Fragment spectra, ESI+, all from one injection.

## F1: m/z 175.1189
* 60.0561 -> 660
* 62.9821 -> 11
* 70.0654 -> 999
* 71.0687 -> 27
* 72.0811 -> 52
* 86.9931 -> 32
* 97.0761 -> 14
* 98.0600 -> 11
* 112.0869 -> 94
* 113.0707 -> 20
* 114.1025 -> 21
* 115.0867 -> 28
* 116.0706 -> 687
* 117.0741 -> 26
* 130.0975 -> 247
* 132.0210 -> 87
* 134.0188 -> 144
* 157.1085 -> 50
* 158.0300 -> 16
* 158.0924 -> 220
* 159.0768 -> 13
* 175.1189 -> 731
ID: Level 2: Arginine | C6H14N4O2 | [M+H]+ | N=C(N)NCCCC(N)C(=O)O. It comes off at 0.2 min.
Peak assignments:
m/z 70.0654 C4H8N+
m/z 72.0811 C4H10N+
m/z 112.0869 C5H10N3+ (loss of CH5NO2)
m/z 113.0707 C5H9N2O+ (loss of CH6N2O)
m/z 114.1025 C5H12N3+ (loss of CH3NO2)
m/z 115.0867 C5H11N2O+ (loss of CH4N2O)
m/z 116.0706 C5H10NO2+ (loss of CH5N3)
m/z 130.0975 C5H12N3O+ (loss of CH3NO)
m/z 157.1085 C6H13N4O+ (loss of H2O)
m/z 158.0924 C6H12N3O2+ (loss of NH3)
m/z 175.1189 C6H15N4O2+ (precursor)

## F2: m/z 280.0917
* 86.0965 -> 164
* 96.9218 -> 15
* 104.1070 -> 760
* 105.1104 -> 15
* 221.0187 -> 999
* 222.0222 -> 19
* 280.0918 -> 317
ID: Glycero-3-phosphocholine, C[N+](C)(C)CCOP(=O)([O-])OCC(O)CO; C8H20NO6P, [M+Na]+. No standard was run. It comes off at 0.2 min.
Possible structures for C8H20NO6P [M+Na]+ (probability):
Glycero-3-phosphocholine, C[N+](C)(C)CCOP(=O)([O-])OCC(O)CO, p=0.98
not listed, p=0.02
Peak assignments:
m/z 86.0965 C5H12N+
m/z 104.1070 C5H14NO+ choline
m/z 221.0187 C5H11NaO6P+ (loss of C3H9N)
m/z 280.0918 C8H20NNaO6P+ (precursor)

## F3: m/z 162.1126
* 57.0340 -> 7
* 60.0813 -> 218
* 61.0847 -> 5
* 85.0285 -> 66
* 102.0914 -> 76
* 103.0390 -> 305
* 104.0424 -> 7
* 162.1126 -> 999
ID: The ion is C7H16NO3+. It comes off at 0.3 min.
Peak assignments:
m/z 60.0813 C3H10N+
m/z 85.0285 C4H5O2+ (loss of C3H11NO)
m/z 102.0914 C5H12NO+ (loss of C2H4O2)
m/z 103.0390 C4H7O3+ (loss of C3H9N)
m/z 162.1126 C7H16NO3+ (precursor)

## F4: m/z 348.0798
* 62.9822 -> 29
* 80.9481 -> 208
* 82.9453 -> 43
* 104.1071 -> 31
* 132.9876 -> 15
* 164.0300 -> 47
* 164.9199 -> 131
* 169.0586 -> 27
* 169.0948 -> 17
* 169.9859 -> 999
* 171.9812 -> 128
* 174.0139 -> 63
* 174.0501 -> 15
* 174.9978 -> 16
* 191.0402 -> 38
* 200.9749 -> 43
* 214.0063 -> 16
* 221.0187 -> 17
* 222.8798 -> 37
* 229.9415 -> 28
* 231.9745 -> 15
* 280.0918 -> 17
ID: No confident match or formula. It comes off at 0.3 min.

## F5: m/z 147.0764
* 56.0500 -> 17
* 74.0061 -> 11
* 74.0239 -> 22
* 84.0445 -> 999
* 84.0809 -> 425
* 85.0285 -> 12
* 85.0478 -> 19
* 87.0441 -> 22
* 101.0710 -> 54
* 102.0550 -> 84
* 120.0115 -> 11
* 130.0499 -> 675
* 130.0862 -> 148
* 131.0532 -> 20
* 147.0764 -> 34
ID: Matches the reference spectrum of Glutamine. Formula C5H10N2O3, ion [M+H]+, structure NC(=O)CCC(N)C(=O)O. It comes off at 0.3 min.
Peak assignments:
m/z 56.0500 C3H6N+ (loss of C2H5NO3)
m/z 84.0445 C4H6NO+ (loss of CH5NO2)
m/z 85.0285 C4H5O2+ (loss of CH6N2O)
m/z 101.0710 C4H9N2O+ (loss of CH2O2)
m/z 102.0550 C4H8NO2+ (loss of CH3NO)
m/z 130.0499 C5H8NO3+ (loss of NH3)
m/z 147.0764 C5H11N2O3+ (precursor)

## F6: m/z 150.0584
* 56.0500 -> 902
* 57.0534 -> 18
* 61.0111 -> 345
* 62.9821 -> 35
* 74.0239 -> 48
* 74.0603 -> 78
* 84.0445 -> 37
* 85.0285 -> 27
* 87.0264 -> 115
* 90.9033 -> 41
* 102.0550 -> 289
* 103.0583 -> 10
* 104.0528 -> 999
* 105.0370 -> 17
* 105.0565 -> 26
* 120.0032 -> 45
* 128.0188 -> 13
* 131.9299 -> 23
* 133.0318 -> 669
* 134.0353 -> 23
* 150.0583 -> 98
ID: Methionine, C5H11NO2S, [M+H]+, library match (level 2). SMILES CSCCC(N)C(=O)O. It comes off at 0.3 min.
Peak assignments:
m/z 56.0500 C3H6N+ (loss of C2H6O2S)
m/z 61.0111 C2H5S+ (loss of C3H7NO2)
m/z 74.0239 C2H4NO2+ (loss of C3H8S)
m/z 74.0603 C3H8NO+ (loss of C2H4OS)
m/z 84.0445 C4H6NO+ (loss of CH6OS)
m/z 85.0285 C4H5O2+ (loss of CH7NS)
m/z 87.0264 C4H7S+ (loss of CH5NO2)
m/z 102.0550 C4H8NO2+ (loss of CH4S)
m/z 104.0528 C4H10NS+ (loss of CH2O2)
m/z 105.0370 C4H9OS+ (loss of CH3NO)
m/z 133.0318 C5H9O2S+ (loss of NH3)
m/z 150.0583 C5H12NO2S+ (precursor)

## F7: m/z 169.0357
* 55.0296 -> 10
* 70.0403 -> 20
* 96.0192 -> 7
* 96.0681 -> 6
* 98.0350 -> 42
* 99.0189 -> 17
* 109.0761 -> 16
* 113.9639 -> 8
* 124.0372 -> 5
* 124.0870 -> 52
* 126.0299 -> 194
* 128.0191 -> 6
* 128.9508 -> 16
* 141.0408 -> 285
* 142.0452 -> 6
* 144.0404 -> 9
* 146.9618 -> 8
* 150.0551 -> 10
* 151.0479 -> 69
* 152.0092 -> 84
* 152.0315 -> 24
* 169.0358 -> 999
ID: [M+H]+ of C5H4N4O3. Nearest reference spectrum Uric acid, O=c1[nH]c(=O)c2[nH]c(=O)[nH]c2[nH]1; the fit is partial, so an isomer is as likely. It comes off at 0.3 min.
Peak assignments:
m/z 96.0192 C3H2N3O+ (loss of C2H3NO2)
m/z 98.0350 C3H4N3O+ (loss of C2HNO2)
m/z 99.0189 C3H3N2O2+ (loss of C2H2N2O)
m/z 126.0299 C4H4N3O2+ (loss of HNCO)
m/z 141.0408 C4H5N4O2+ (loss of CO)
m/z 169.0358 C5H5N4O3+ (precursor)

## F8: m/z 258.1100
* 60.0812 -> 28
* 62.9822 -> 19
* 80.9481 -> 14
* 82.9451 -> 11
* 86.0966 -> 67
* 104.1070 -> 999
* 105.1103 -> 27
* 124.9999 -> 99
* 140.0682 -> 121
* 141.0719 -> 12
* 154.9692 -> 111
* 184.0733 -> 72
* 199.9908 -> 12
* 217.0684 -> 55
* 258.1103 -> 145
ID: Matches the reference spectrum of Glycero-3-phosphocholine. Formula C8H21NO6P, ion [M]+, structure C[N+](C)(C)CCOP(=O)(O)OCC(O)CO. It comes off at 0.3 min.
Peak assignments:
m/z 60.0812 C3H10N+
m/z 86.0966 C5H12N+
m/z 104.1070 C5H14NO+
m/z 124.9999 C2H6O4P+
m/z 184.0733 C5H15NO4P+ (loss of C3H6O2)
m/z 258.1103 C8H21NO6P+ (precursor)

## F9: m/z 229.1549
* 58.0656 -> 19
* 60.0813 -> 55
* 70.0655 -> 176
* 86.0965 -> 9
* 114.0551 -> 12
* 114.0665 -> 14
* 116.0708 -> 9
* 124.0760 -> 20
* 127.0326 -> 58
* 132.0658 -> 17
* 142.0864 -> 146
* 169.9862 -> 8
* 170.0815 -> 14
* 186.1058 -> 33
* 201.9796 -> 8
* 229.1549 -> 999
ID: The ion is C11H21N2O3+. It comes off at 0.3 min.
Possible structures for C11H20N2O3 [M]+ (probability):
Tmap, CC(C(=O)N1CCCC1C(=O)[O-])[N+](C)(C)C, p=0.30
not listed, p=0.70
Peak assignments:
m/z 58.0656 C3H8N+
m/z 60.0813 C3H10N+
m/z 70.0655 C4H8N+
m/z 86.0965 C5H12N+
m/z 114.0551 C5H8NO2+
m/z 116.0708 C5H10NO2+
m/z 124.0760 C7H10NO+
m/z 132.0658 C5H10NO3+ (loss of C6H11N)
m/z 142.0864 C7H12NO2+ (loss of C4H9NO)
m/z 170.0815 C8H12NO3+ (loss of C3H9N)
m/z 229.1549 C11H21N2O3+ (precursor)

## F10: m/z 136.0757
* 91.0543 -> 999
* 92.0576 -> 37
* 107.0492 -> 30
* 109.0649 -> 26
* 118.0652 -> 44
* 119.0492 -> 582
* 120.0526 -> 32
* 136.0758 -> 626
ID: The ion is C8H10NO+. It comes off at 0.4 min.
Peak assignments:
m/z 91.0543 C7H7+ (loss of CH3NO)
m/z 118.0652 C8H8N+ (loss of H2O)
m/z 119.0492 C8H7O+ (loss of NH3)
m/z 136.0758 C8H10NO+ (precursor)

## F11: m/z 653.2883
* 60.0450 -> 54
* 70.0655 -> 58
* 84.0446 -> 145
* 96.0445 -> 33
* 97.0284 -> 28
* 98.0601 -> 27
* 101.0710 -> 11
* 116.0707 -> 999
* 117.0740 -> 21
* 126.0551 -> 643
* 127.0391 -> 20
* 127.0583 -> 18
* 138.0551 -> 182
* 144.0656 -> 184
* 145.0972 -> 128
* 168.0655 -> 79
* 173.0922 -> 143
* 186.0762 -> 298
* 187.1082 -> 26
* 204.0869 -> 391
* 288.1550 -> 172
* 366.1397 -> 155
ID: C26H45N4O15+; most likely C26H44N4O15 as [M+H]+. No structure assigned. Likely class: Polypeptides. It comes off at 0.4 min.
Possible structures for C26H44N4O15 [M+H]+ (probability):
CC(=O)NC1C(OC(C)C(N)C(=O)NC(C)C(=O)N2CCCC2C(=O)O)OC(CO)C(O)C1OC1OC(CO)C(O)C(O)C1O (in silico), p=0.18
not listed, p=0.82
Peak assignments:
m/z 60.0450 C2H6NO+
m/z 70.0655 C4H8N+
m/z 84.0446 C4H6NO+
m/z 116.0707 C5H10NO2+
m/z 126.0551 C6H8NO2+
m/z 138.0551 C7H8NO2+
m/z 144.0656 C6H10NO3+
m/z 145.0972 C6H13N2O2+
m/z 168.0655 C8H10NO3+
m/z 173.0922 C7H13N2O3+
m/z 186.0762 C8H12NO4+
m/z 204.0869 C8H14NO5+
m/z 288.1550 C12H22N3O5+
m/z 366.1397 C14H24NO10+

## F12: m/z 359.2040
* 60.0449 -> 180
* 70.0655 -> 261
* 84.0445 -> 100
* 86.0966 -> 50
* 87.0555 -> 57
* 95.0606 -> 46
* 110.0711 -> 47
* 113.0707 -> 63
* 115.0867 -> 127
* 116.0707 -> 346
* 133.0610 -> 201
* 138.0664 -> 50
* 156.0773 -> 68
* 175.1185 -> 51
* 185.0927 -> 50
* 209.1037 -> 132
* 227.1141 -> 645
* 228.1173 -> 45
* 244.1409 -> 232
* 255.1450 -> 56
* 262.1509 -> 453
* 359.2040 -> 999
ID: C14H27N6O5+; most likely C14H26N6O5 as [M+H]+. No structure assigned. Likely class: Polypeptides. It comes off at 0.4 min.
Possible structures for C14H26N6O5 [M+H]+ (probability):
Ser-Arg-Pro, NC(N)=NCCCC(NC(=O)C(N)CO)C(=O)N1CCCC1C(=O)O, p=0.48
not listed, p=0.52
Peak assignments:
m/z 60.0449 C2H6NO+
m/z 70.0655 C4H8N+
m/z 84.0445 C4H6NO+
m/z 86.0966 C5H12N+
m/z 87.0555 C3H7N2O+
m/z 95.0606 C5H7N2+
m/z 110.0711 C5H8N3+
m/z 113.0707 C5H9N2O+
m/z 115.0867 C5H11N2O+
m/z 116.0707 C5H10NO2+
m/z 133.0610 C4H9N2O3+
m/z 138.0664 C6H8N3O+
m/z 156.0773 C6H10N3O2+
m/z 175.1185 C6H15N4O2+
m/z 185.0927 C8H13N2O3+
m/z 209.1037 C9H13N4O2+
m/z 227.1141 C9H15N4O3+
m/z 244.1409 C9H18N5O3+
m/z 255.1450 C11H19N4O3+
m/z 262.1509 C9H20N5O4+ (loss of C5H7NO)
m/z 359.2040 C14H27N6O5+ (precursor)

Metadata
Source: Mus musculus
Acquired on: Q Exactive
Study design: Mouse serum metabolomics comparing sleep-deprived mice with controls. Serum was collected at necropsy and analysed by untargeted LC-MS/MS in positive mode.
Sample metadata: treatment: control (no sleep deprivation); strain: C57BL/6N; health: healthy; extract: methanol-water (4:1); material: serum; method: C18 reverse phase, positive mode, Q Exactive
Data set: ONR Primary - plasma
